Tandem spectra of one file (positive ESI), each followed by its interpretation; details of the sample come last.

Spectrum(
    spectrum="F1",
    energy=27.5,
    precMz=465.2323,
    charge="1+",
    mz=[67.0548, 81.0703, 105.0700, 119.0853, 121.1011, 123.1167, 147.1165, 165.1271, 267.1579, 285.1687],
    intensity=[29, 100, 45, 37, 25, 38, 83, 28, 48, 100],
    ann=["C5H7+", "C6H9+", "C8H9+", "C9H11+", "C9H13+", "C9H15+", "C11H15+", "C11H17O+", "C15H23O4+", "C15H25O5+"]
)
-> Likely formula C21H36O11 ([M+H]+, ion C21H37O11+). (p = 0.90).

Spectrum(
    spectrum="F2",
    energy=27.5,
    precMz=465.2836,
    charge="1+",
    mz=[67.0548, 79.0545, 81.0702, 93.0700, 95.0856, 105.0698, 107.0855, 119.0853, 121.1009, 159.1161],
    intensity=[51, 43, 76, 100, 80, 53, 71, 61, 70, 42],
    ann=["C5H7+", "C6H7+", "C6H9+", "C7H9+", "C7H11+", "C8H9+", "C8H11+", "C9H11+", "C9H13+", "C12H15+"]
)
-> Tentative composition C26H41O7+. (p = 0.87).

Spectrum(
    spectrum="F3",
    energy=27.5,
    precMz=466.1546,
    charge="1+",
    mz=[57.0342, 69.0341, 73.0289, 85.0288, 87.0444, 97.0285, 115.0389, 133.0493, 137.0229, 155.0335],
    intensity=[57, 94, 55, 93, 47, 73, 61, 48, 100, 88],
    ann=["C3H5O+", "C4H5O+", "C3H5O2+", "C4H5O2+", "C4H7O2+", "C5H5O2+", "C5H7O3+", "C5H9O4+", "C7H5O3+", "C7H7O4+"]
)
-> Likely formula C18H24O13 ([M+NH4]+, ion C18H28NO13+). Class: Organooxygen compounds. (p = 0.98).

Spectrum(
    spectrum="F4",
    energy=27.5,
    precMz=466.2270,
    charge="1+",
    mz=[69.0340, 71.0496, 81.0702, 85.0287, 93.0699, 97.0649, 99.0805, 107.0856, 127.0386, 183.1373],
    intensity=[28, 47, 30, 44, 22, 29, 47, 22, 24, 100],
    ann=["C4H5O+", "C4H7O+", "C6H9+", "C4H5O2+", "C7H9+", "C6H9O+", "C6H11O+", "C8H11+", "C6H7O3+", "C11H19O2+"]
)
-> Likely formula C20H32O11 ([M+NH4]+, ion C20H36NO11+). (p = 0.99).

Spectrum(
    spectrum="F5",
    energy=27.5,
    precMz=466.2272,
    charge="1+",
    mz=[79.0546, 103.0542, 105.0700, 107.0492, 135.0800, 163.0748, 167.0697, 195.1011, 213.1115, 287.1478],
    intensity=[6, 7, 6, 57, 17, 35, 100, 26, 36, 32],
    ann=["C6H7+", "C8H7+", "C8H9+", "C7H7O+", "C9H11O+", "C10H11O2+", "C9H11O3+", "C11H15O3+", "C11H17O4+", "C14H23O6+"]
)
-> Likely formula C20H32O11 ([M+NH4]+, ion C20H36NO11+). (p = 1.00).

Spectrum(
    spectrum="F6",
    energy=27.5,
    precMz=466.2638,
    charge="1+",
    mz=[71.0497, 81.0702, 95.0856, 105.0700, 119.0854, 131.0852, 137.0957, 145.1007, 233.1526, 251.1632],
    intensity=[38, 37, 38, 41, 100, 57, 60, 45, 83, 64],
    ann=["", "C6H9+", "C7H11+", "C8H9+", "C9H11+", "C10H11+", "", "C11H13+", "C15H21O2+", ""]
)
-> Level 3: C21H36O10 | [M+NH4]+ | Atractyloside A or isomer | CC(C)(OC1OC(CO)C(O)C(O)C1O)C1CCC(O)(CO)C2CC(=O)C(C)(O)C2C1.

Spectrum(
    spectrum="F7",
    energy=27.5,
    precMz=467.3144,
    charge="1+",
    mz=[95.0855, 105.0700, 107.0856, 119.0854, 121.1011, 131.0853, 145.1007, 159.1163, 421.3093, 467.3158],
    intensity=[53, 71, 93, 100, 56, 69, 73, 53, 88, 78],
    ann=["C7H11+", "C8H9+", "C8H11+", "C9H11+", "C9H13+", "C10H11+", "C11H13+", "C12H15+", "C29H41O2+ (loss of CH2O2)", "C30H43O4+ (precursor)"]
)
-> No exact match. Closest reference: enoxolone, CC1(C(=O)O)CCC2(C)CCC3(C)C(=CC(=O)C4C5(C)CCC(O)C(C)(C)C5CCC43C)C2C1 ([M+H-H2O]+ 453.3363), shifted by +13.9793 (+O -H2). That gives C30H43O4+. Suggests CH2 oxidized to a carbonyl. The scaffold is a hypothesis.

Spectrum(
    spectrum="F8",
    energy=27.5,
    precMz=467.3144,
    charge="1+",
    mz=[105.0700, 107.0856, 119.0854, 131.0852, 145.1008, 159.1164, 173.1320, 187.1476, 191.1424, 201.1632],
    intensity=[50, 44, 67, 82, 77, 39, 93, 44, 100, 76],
    ann=["C8H9+", "C8H11+", "C9H11+", "C10H11+", "C11H13+", "C12H15+", "C13H17+", "C14H19+", "C13H19O+", "C15H21+"]
)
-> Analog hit: Asiatic Acid | CC1CCC2(C(=O)O)CCC3(C)C(=CCC4C5(C)CC(O)C(O)C(C)(CO)C5CCC43C)C2C1C | [M+H-H2O]+ | delta -4.0313 | -H4. That gives C30H43O4+. Treat the relationship as a lead only.

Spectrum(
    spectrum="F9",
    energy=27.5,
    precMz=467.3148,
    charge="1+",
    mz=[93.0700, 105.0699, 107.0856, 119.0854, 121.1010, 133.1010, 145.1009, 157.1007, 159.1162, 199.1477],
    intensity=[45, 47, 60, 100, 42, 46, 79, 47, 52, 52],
    ann=["C7H9+", "C8H9+", "C8H11+", "C9H11+", "C9H13+", "C10H13+", "C11H13+", "C12H13+", "C12H15+", "C15H19+"]
)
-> Level 3: related to the [M+H-H2O]+ ion of enoxolone, CC1(C(=O)O)CCC2(C)CCC3(C)C(=CC(=O)C4C5(C)CCC(O)C(C)(C)C5CCC43C)C2C1, with +O -H2 (+13.9793 Da). That gives C30H43O4+. Most simply CH2 oxidized to a carbonyl, position undetermined. The scaffold is a hypothesis.

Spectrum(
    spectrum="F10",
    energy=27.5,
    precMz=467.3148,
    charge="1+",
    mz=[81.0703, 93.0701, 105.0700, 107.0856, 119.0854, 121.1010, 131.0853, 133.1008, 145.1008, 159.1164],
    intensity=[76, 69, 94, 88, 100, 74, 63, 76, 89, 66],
    ann=["C6H9+", "C7H9+", "C8H9+", "C8H11+", "C9H11+", "C9H13+", "C10H11+", "C10H13+", "C11H13+", "C12H15+"]
)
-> Level 3: related to the [M+H-H2O]+ ion of Asiatic Acid, CC1CCC2(C(=O)O)CCC3(C)C(=CCC4C5(C)CC(O)C(O)C(C)(CO)C5CCC43C)C2C1C, with -H4 (-4.0313 Da). Ion formula C30H43O4+. Treat the relationship as a lead only.

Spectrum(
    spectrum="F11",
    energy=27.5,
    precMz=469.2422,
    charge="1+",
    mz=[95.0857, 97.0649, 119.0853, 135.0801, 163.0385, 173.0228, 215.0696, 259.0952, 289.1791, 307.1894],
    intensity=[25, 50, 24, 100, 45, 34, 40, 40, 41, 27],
    ann=["C7H11+", "C6H9O+", "C9H11+", "C9H11O+", "C9H7O3+", "", "C13H11O3+", "", "C18H25O3+", "C18H27O4+"]
)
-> Best formula C24H36O9 as [M+H]+; not identified further.

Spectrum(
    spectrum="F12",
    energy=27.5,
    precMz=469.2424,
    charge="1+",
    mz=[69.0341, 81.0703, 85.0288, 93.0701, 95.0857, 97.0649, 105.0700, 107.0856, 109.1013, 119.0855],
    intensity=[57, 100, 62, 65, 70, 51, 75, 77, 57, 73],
    ann=["C4H5O+", "C6H9+", "C4H5O2+", "C7H9+", "C7H11+", "C6H9O+", "C8H9+", "C8H11+", "C8H13+", "C9H11+"]
)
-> Tentative composition C24H37O9+. (p = 0.81).

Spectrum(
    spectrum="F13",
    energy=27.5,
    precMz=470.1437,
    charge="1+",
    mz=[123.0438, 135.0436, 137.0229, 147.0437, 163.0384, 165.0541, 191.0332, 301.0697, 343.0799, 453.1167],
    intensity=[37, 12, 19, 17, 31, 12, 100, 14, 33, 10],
    ann=["C7H7O2+", "C8H7O2+", "C7H5O3+", "C9H7O2+", "C9H7O3+", "C9H9O3+", "C10H7O4+", "C16H13O6+", "C18H15O7+", "C24H21O9+ (loss of NH3)"]
)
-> Likely formula C24H20O9 ([M+NH4]+, ion C24H24NO9+). Class: Flavonoids. (p = 0.97).
Ranked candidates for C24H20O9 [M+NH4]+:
Cinchonain-Ib, O=C1CC(c2ccc(O)c(O)c2)c2c(cc(O)c3c2OC(c2ccc(O)c(O)c2)C(O)C3)O1: 0.45
cinchonain Id, O=C1CC(c2ccc(O)c(O)c2)c2c(O)cc3c(c2O1)CC(O)C(c1ccc(O)c(O)c1)O3: 0.12
not listed: 0.43

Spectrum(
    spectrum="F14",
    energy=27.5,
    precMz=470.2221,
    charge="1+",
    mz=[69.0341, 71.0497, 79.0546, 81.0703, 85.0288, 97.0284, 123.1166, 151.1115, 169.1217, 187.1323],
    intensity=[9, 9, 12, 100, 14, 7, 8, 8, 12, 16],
    ann=["C4H5O+", "C4H7O+", "C6H7+", "C6H9+", "C4H5O2+", "C5H5O2+", "C9H15+", "C10H15O+", "C10H17O2+", "C10H19O3+"]
)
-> Likely formula C19H32O12 ([M+NH4]+, ion C19H36NO12+). (p = 0.99).

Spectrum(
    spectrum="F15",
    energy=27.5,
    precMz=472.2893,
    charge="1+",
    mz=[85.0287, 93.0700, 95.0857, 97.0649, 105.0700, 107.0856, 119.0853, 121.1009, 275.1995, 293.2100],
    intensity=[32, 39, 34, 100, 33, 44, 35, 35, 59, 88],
    ann=["C4H5O2+", "C7H9+", "C7H11+", "C6H9O+", "C8H9+", "C8H11+", "C9H11+", "C9H13+", "C18H27O2+", "C18H29O3+"]
)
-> Likely formula C24H38O8 ([M+NH4]+, ion C24H42NO8+). (p = 0.95).

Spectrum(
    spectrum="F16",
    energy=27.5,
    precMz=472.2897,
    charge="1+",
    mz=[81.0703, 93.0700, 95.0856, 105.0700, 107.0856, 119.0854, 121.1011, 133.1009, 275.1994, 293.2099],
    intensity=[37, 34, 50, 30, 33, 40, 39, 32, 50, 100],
    ann=["C6H9+", "C7H9+", "C7H11+", "C8H9+", "C8H11+", "C9H11+", "C9H13+", "C10H13+", "C18H27O2+", "C18H29O3+"]
)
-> Likely formula C24H38O8 ([M+NH4]+, ion C24H42NO8+). (p = 0.96).

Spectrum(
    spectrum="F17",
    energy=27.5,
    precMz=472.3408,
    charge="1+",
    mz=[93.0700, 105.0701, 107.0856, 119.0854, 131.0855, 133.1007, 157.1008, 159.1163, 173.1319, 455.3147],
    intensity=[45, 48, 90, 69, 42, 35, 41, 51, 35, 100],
    ann=["C7H9+", "C8H9+", "C8H11+", "C9H11+", "C10H11+", "C10H13+", "C12H13+", "C12H15+", "C13H17+", "C29H43O4+ (loss of NH3)"]
)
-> Ion formula C29H46NO4+; adduct and structure open. (p = 0.98).

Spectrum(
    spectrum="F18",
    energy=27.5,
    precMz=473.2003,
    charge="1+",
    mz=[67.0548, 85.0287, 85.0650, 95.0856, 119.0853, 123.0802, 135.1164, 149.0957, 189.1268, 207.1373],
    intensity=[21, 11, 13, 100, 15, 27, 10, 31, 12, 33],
    ann=["C5H7+", "C4H5O2+", "C5H9O+", "C7H11+", "C9H11+", "C8H11O+", "C10H15+", "C10H13O+", "C13H17O+", "C13H19O2+"]
)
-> Ion formula C22H33O11+; adduct and structure open. (p = 0.99).

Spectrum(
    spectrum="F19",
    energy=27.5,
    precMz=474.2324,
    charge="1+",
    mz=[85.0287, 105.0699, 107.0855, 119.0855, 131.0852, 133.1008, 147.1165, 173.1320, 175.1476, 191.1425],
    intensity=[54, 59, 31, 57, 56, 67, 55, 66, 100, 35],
    ann=["C4H5O2+", "C8H9+", "C8H11+", "C9H11+", "C10H11+", "C10H13+", "C11H15+", "C13H17+", "C13H19+", "C13H19O+"]
)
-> Likely formula C22H32O10 ([M+NH4]+, ion C22H36NO10+). (p = 0.99).

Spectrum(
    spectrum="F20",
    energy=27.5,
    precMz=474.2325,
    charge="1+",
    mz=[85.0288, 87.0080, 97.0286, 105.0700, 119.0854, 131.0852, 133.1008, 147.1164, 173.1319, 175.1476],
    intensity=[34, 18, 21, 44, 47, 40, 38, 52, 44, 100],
    ann=["C4H5O2+", "C3H3O3+", "C5H5O2+", "C8H9+", "C9H11+", "C10H11+", "C10H13+", "C11H15+", "C13H17+", "C13H19+"]
)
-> Likely formula C22H32O10 ([M+NH4]+, ion C22H36NO10+). (p = 0.99).

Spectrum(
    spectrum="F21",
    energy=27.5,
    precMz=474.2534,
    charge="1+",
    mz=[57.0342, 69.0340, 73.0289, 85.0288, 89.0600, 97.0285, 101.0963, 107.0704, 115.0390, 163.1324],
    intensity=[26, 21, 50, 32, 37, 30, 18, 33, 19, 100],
    ann=["C3H5O+", "C4H5O+", "C3H5O2+", "C4H5O2+", "C4H9O2+", "C5H5O2+", "C6H13O+", "C4H11O3+", "C5H7O3+", "C8H19O3+"]
)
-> Likely formula C19H36O12 ([M+NH4]+, ion C19H40NO12+). Class: Organooxygen compounds. (p = 0.95).

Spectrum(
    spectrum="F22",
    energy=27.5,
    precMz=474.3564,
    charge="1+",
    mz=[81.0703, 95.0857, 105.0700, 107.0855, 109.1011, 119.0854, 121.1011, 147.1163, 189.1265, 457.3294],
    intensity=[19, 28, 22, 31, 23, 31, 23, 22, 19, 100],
    ann=["C6H9+", "C7H11+", "C8H9+", "C8H11+", "C8H13+", "C9H11+", "C9H13+", "C11H15+", "C13H17O+", "C29H45O4+ (loss of NH3)"]
)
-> Ion formula C29H48NO4+; adduct and structure open. (p = 1.00).

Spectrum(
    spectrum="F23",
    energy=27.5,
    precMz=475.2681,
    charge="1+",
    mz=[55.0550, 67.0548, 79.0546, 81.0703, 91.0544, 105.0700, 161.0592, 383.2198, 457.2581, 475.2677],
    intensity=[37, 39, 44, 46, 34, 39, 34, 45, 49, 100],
    ann=["C4H7+", "C5H7+", "C6H7+", "C6H9+", "C7H7+", "C8H9+", "C10H9O2+", "", "C27H37O6+ (loss of H2O)", "C27H39O7+ (precursor)"]
)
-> Ion formula C27H39O7+; adduct and structure open. (p = 0.97).

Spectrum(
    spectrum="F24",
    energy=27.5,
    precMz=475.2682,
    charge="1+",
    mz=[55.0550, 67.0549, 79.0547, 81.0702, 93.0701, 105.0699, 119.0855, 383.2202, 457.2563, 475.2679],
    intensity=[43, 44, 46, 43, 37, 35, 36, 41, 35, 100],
    ann=["C4H7+", "C5H7+", "C6H7+", "C6H9+", "C7H9+", "C8H9+", "C9H11+", "C24H31O4+ (loss of C3H8O3)", "C27H37O6+ (loss of H2O)", "C27H39O7+ (precursor)"]
)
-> Ion formula C27H39O7+; adduct and structure open. (p = 0.98).

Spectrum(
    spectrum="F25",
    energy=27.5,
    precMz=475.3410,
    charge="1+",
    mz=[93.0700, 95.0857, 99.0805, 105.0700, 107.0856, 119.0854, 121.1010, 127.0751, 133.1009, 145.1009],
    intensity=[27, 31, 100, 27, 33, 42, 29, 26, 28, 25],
    ann=["C7H9+", "C7H11+", "C6H11O+", "C8H9+", "C8H11+", "C9H11+", "C9H13+", "C7H11O2+", "C10H13+", "C11H13+"]
)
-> Ion formula C29H47O5+; adduct and structure open. (p = 0.99).

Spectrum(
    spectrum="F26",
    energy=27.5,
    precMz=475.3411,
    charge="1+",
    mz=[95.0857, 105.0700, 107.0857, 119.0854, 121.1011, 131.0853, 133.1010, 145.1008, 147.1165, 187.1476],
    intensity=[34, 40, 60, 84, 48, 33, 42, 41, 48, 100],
    ann=["C7H11+", "C8H9+", "C8H11+", "C9H11+", "C9H13+", "C10H11+", "C10H13+", "C11H13+", "C11H15+", "C14H19+"]
)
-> Ion formula C29H47O5+; adduct and structure open. (p = 0.99).

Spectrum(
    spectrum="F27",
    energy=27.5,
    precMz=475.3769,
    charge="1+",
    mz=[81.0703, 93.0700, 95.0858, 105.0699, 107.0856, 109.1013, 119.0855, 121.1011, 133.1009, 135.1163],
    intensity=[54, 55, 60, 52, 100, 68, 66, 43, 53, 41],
    ann=["C6H9+", "C7H9+", "C7H11+", "C8H9+", "C8H11+", "C8H13+", "C9H11+", "C9H13+", "C10H13+", "C10H15+"]
)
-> Ion formula C30H51O4+; adduct and structure open. Class: Glycerolipids. (p = 0.99).

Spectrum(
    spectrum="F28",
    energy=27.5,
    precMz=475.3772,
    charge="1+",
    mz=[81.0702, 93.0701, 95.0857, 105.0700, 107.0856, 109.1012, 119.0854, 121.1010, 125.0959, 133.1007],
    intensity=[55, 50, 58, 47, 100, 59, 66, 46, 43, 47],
    ann=["C6H9+", "C7H9+", "C7H11+", "C8H9+", "C8H11+", "C8H13+", "C9H11+", "C9H13+", "C8H13O+", "C10H13+"]
)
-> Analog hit: Panaxatriol | CC1(C)CCCC(C)(C2CCC3(C)C2C(O)CC2C4(C)CCC(O)C(C)(C)C4C(O)CC23C)O1 | [M+H-H2O]+ | delta +15.9949 | +O. Ion formula C30H51O4+. Probably an extra oxygen (hydroxylated or oxidized form); the site is not known. The scaffold is a hypothesis.

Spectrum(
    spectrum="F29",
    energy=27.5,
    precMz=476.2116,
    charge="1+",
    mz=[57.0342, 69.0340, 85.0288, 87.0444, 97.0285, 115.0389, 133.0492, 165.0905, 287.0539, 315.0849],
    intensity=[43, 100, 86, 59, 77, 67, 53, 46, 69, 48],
    ann=["C3H5O+", "C4H5O+", "C4H5O2+", "C4H7O2+", "C5H5O2+", "C5H7O3+", "C5H9O4+", "C10H13O2+", "", ""]
)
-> Likely formula C21H30O11 ([M+NH4]+, ion C21H34NO11+). Class: Organooxygen compounds. (p = 0.91).
Ranked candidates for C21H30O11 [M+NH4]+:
2-Methoxy-4-allylphenyl 6-O-apio-furanosyl-glucopyranoside, C=CCc1ccc(OC2OC(COC3OCC(O)(CO)C3O)C(O)C(O)C2O)c(OC)c1: 0.50
Gein, C=CCc1ccc(OC2OC(COC3OCC(O)C(O)C3O)C(O)C(O)C2O)c(OC)c1: 0.04
not listed: 0.46

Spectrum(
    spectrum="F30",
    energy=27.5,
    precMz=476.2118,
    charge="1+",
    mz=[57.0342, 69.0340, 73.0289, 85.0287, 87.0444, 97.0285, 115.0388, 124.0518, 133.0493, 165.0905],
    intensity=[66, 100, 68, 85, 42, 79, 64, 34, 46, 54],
    ann=["C3H5O+", "C4H5O+", "C3H5O2+", "C4H5O2+", "C4H7O2+", "C5H5O2+", "C5H7O3+", "C7H8O2+•", "C5H9O4+", "C10H13O2+"]
)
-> Likely formula C21H30O11 ([M+NH4]+, ion C21H34NO11+). Class: Organooxygen compounds. (p = 0.94).
Ranked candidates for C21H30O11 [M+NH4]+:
2-Methoxy-4-allylphenyl 6-O-apio-furanosyl-glucopyranoside, C=CCc1ccc(OC2OC(COC3OCC(O)(CO)C3O)C(O)C(O)C2O)c(OC)c1: 0.50
Gein, C=CCc1ccc(OC2OC(COC3OCC(O)C(O)C3O)C(O)C(O)C2O)c(OC)c1: 0.04
not listed: 0.46

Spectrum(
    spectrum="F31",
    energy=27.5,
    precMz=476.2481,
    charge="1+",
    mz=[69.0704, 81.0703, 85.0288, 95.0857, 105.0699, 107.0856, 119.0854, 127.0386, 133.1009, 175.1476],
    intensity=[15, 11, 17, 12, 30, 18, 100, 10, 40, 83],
    ann=["C5H9+", "C6H9+", "C4H5O2+", "C7H11+", "C8H9+", "C8H11+", "C9H11+", "C6H7O3+", "C10H13+", "C13H19+"]
)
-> Likely formula C22H34O10 ([M+NH4]+, ion C22H38NO10+). (p = 0.97).

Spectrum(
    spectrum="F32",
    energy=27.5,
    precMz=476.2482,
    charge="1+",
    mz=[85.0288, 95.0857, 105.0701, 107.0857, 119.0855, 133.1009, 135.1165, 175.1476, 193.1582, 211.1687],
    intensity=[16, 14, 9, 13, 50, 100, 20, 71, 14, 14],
    ann=["C4H5O2+", "C7H11+", "C8H9+", "C8H11+", "C9H11+", "C10H13+", "C10H15+", "C13H19+", "C13H21O+", "C13H23O2+"]
)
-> Likely formula C22H34O10 ([M+NH4]+, ion C22H38NO10+). Class: Prenol lipids. (p = 0.97).

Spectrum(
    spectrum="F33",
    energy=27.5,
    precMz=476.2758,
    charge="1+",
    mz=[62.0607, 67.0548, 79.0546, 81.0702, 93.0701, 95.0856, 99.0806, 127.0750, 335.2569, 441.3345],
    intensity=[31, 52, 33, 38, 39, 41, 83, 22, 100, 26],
    ann=["C2H8NO+", "C5H7+", "C6H7+", "C6H9+", "C7H9+", "C7H11+", "C6H11O+", "C7H11O2+", "C21H35O3+", ""]
)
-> Level 3: LPE 18:3 | C23H42NO7P | [M+H]+.

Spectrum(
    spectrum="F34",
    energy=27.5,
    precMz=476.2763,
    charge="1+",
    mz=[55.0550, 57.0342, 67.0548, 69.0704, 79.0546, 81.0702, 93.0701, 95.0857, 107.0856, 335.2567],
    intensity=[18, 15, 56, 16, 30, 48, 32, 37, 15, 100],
    ann=["C4H7+", "C3H5O+", "C5H7+", "C5H9+", "C6H7+", "C6H9+", "C7H9+", "C7H11+", "C8H11+", "C21H35O3+"]
)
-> [M+H]+ of LPE 18:3, C23H42NO7P (rule-based lipid annotation).

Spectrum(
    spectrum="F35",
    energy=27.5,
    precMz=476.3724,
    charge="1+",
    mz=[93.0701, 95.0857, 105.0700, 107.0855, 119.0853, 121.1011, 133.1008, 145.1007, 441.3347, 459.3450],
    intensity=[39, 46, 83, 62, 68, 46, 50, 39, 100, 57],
    ann=["C7H9+", "C7H11+", "C8H9+", "C8H11+", "C9H11+", "C9H13+", "C10H13+", "C11H13+", "C29H45O3+ (loss of H2O + NH3)", "C29H47O4+ (loss of NH3)"]
)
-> Likely formula C29H46O4 ([M+NH4]+, ion C29H50NO4+). Class: Prenol lipids. (p = 0.98).

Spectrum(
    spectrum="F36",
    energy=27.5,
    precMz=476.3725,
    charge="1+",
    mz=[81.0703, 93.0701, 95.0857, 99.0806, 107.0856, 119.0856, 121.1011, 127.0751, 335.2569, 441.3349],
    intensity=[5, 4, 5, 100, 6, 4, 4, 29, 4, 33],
    ann=["C6H9+", "C7H9+", "C7H11+", "C6H11O+", "C8H11+", "", "C9H13+", "C7H11O2+", "C21H35O3+", "C29H45O3+ (loss of H2O + NH3)"]
)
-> Ion formula C29H50NO4+; adduct and structure open. (p = 0.99).

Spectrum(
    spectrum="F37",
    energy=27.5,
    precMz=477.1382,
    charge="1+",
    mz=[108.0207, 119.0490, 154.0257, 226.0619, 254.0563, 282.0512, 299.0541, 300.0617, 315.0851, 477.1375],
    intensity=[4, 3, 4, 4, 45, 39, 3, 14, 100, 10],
    ann=["", "", "", "", "C15H10O4+•", "C16H10O5+•", "", "C16H12O6+•", "C17H15O6+", "C23H25O11+ (precursor)"]
)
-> linaroside, COc1ccc(-c2cc(=O)c3c(O)c(OC)c(OC4OC(CO)C(O)C(O)C4O)cc3o2)cc1 or a close isomer (C23H24O11, [M+H]+). Class: Flavonoids. (p = 0.97).

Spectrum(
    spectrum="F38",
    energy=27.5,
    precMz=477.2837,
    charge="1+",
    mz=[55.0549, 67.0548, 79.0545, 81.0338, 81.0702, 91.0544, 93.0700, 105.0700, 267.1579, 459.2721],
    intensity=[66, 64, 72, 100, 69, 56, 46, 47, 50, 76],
    ann=["C4H7+", "C5H7+", "C6H7+", "C5H5O+", "C6H9+", "C7H7+", "C7H9+", "C8H9+", "C15H23O4+", "C27H39O6+ (loss of H2O)"]
)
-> Ion formula C27H41O7+; adduct and structure open. (p = 0.97).

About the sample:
Source given for the study: Nerium oleander
Mass spectrometer: Q Exactive
Title: Reference metabolome of Nerium oleander, several tissues, redundant spectra removed
